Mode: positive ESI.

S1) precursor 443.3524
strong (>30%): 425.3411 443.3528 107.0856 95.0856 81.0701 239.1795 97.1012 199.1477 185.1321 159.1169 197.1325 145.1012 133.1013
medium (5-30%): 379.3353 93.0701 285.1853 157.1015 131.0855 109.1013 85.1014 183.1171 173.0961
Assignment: Fragments: 425.3411 C29H45O2+, 239.1795 C18H23+, 107.0856 C8H11+, 97.1012 C7H13+, 95.0856 C7H11+, 81.0701 C6H9+. Ion formula C29H47O3+; adduct and structure open. Likely class: Steroids and steroid derivatives. It comes off at 430 s.

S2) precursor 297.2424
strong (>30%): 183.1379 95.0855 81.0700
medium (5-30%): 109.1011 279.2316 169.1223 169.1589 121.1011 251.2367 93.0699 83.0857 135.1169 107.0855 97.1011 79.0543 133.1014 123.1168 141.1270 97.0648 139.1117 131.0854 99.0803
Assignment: Fragment formulas: 183.1379 C11H19O2+, 95.0855 C7H11+, 81.0700 C6H9+. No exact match. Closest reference: FA 18:2 ([M+H-H2O]+ 263.2369), shifted by +34.0055 (+H2O2). Ion formula C18H33O3+. The scaffold is a hypothesis. It comes off at 380 s.

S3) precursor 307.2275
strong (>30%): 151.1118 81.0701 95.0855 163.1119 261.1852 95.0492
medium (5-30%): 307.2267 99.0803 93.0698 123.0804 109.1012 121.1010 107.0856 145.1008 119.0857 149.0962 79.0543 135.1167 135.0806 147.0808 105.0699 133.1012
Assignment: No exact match. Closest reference: 8-hydroxy-8-(3-octyloxiran-2-yl)octanoic acid, CCCCCCCCC1OC1C(O)CCCCCCC(=O)O ([M+H-2H2O]+ 279.2319), shifted by +27.9949 (+CO). Ion formula C19H31O3+. The link is tentative. It comes off at 405 s.

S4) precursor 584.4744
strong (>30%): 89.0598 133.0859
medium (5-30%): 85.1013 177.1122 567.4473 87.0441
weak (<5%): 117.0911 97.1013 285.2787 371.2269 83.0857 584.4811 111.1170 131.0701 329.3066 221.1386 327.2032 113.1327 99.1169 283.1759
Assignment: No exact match. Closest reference: Polidocanol, CCCCCCCCCCCCOCCOCCOCCOCCOCCOCCOCCOCCOCCO ([M+NH4]+ 600.4681), shifted by -15.9949 (-O). That gives C30H62O9 ([M+NH4]+). Most simply one oxygen fewer (a deoxy form), position undetermined. The formula is firmer than the structure. It comes off at 434 s.

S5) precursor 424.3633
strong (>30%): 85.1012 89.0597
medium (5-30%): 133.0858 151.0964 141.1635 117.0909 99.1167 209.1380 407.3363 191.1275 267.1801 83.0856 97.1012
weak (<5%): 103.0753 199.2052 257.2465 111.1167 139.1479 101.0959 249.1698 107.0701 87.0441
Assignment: Fragment formulas: 151.0964 C6H15O4+, 141.1635 C10H21+, 85.1012 C6H13+. Ion C22H50NO6+, likely [M+NH4]+ of C22H46O6; structure open. Likely class: Organooxygen compounds. It comes off at 393 s.
Chance of each structure for C22H46O6 [M+NH4]+: 17% CCCCCCCCCCOCC(C)OCC(C)OCCOCCOCCO (in silico) | 83% something else

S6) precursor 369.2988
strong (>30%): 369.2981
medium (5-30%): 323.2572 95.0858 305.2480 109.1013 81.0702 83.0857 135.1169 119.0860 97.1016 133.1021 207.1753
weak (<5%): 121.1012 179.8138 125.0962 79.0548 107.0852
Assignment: Fragment formulas: 323.2572 C20H35O3+, 305.2480 C20H33O2+, 109.1013 C8H13+, 95.0858 C7H11+, 83.0857 C6H11+, 81.0702 C6H9+. Ion formula C22H41O4+; adduct and structure open. It comes off at 441 s.

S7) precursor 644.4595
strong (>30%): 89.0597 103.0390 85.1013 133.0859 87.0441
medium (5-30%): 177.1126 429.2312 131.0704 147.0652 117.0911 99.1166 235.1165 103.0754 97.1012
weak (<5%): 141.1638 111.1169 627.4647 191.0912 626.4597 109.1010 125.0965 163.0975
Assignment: Peaks explained: 103.0390 C4H7O3+, 89.0597 C4H9O2+, 85.1013 C6H13+. Ion C31H66NO12+, likely [M+NH4]+ of C31H62O12; structure open. Likely class: Carboxylic acids and derivatives. It comes off at 372 s.

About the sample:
Study organism: Homo sapiens
Mass spectrometer: Q Exactive
Material: surface swab
Extract: ethanol
Setting: house
Title: Homechem LCMS data
